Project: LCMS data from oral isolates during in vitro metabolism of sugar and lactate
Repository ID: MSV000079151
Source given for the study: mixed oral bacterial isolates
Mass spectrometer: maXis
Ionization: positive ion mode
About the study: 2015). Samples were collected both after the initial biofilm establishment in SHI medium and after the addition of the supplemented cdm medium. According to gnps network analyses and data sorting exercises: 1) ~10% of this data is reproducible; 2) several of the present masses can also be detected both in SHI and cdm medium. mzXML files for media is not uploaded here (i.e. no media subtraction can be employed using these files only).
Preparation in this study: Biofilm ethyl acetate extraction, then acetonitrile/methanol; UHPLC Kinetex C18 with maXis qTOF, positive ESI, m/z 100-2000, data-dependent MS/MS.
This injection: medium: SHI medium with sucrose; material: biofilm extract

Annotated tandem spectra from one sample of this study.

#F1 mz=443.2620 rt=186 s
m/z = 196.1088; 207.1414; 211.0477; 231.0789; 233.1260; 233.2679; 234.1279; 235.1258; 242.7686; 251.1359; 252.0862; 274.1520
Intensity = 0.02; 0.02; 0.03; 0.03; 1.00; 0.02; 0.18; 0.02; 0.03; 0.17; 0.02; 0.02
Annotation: Ion formula C22H36N4NaO4+; adduct and structure open. Confidence 0.97.

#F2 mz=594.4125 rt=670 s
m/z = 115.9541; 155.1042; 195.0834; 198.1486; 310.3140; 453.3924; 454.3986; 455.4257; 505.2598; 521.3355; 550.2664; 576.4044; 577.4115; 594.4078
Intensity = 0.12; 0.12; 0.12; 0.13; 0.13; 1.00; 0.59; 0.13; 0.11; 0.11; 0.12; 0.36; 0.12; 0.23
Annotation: [M+H]+ of PE 25:0, C30H60NO8P (rule-based lipid annotation).
Fragment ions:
  594.4078: C30H61NO8P+ (precursor)
  576.4044: C30H59NO7P+ (loss of H2O)
  453.3924: C28H53O4+ (loss of C2H8NO4P)
  198.1486: C11H20NO2+

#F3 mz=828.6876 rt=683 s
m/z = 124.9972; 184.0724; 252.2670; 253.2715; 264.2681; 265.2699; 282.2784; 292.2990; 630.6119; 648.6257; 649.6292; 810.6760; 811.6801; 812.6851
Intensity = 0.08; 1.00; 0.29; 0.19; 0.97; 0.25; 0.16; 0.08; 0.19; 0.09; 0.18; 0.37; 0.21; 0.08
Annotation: ether phosphatidylcholine; PC O-40:2; C48H94NO7P; [M+H]+.
Fragment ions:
  810.6760: C48H93NO6P+ (loss of H2O)
  649.6292: C46H81O+ (loss of C2H14NO6P)
  292.2990: C20H38N+
  282.2784: C18H36NO+
  264.2681: C18H34N+
  252.2670: C17H34N+
  184.0724: C5H15NO4P+

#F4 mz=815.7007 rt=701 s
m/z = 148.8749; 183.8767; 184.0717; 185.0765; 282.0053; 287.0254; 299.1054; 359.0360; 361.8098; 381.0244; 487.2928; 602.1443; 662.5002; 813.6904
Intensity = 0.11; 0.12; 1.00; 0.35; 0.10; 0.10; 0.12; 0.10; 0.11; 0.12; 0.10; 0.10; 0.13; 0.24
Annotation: [M+H]+ of SM 42:1;O2, C47H95N2O6P (rule-based lipid annotation).
Fragment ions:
  184.0717: C5H15NO4P+

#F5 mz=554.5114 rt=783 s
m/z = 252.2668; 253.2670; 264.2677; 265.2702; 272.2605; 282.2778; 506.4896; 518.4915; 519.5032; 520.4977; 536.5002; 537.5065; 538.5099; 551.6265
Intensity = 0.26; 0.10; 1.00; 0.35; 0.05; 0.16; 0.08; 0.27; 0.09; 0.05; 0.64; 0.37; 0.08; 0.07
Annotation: C34H68NO4+; most likely C34H67NO4 as [M+H]+. No structure assigned. Class: Organooxygen compounds. Confidence 0.98.
Fragment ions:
  536.5002: C34H66NO3+ (loss of H2O)
  518.4915: C34H64NO2+ (loss of 2 H2O)
  506.4896: C33H64NO2+ (loss of CH4O2)
  282.2778: C18H36NO+
  272.2605: C16H34NO2+
  264.2677: C18H34N+
  252.2668: C17H34N+

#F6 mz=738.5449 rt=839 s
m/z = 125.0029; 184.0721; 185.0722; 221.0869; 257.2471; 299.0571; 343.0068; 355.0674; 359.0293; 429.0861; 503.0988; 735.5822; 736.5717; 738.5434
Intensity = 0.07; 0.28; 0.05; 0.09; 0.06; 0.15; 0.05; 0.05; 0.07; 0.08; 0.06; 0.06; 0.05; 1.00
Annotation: [M+H]+ of PC O-34:5, C42H76NO7P (rule-based lipid annotation).
Fragment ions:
  738.5434: C42H77NO7P+ (precursor)
  257.2471: C16H33O2+
  184.0721: C5H15NO4P+

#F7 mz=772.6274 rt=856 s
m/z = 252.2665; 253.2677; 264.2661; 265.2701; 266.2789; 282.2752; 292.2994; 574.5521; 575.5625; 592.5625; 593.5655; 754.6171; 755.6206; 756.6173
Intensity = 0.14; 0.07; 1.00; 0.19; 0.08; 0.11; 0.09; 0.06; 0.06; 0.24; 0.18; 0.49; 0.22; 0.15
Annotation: C44H86NO9+; most likely C44H85NO9 as [M+H]+. No structure assigned. Class: Fatty Acyls. Confidence 0.94.
Fragment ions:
  754.6171: C44H84NO8+ (loss of H2O)
  593.5655: C42H73O+ (loss of C2H13NO8)
  592.5625: C38H74NO3+ (loss of C6H12O6)
  574.5521: C38H72NO2+ (loss of C6H14O7)
  292.2994: C20H38N+
  282.2752: C18H36NO+
  264.2661: C18H34N+
  252.2665: C17H34N+
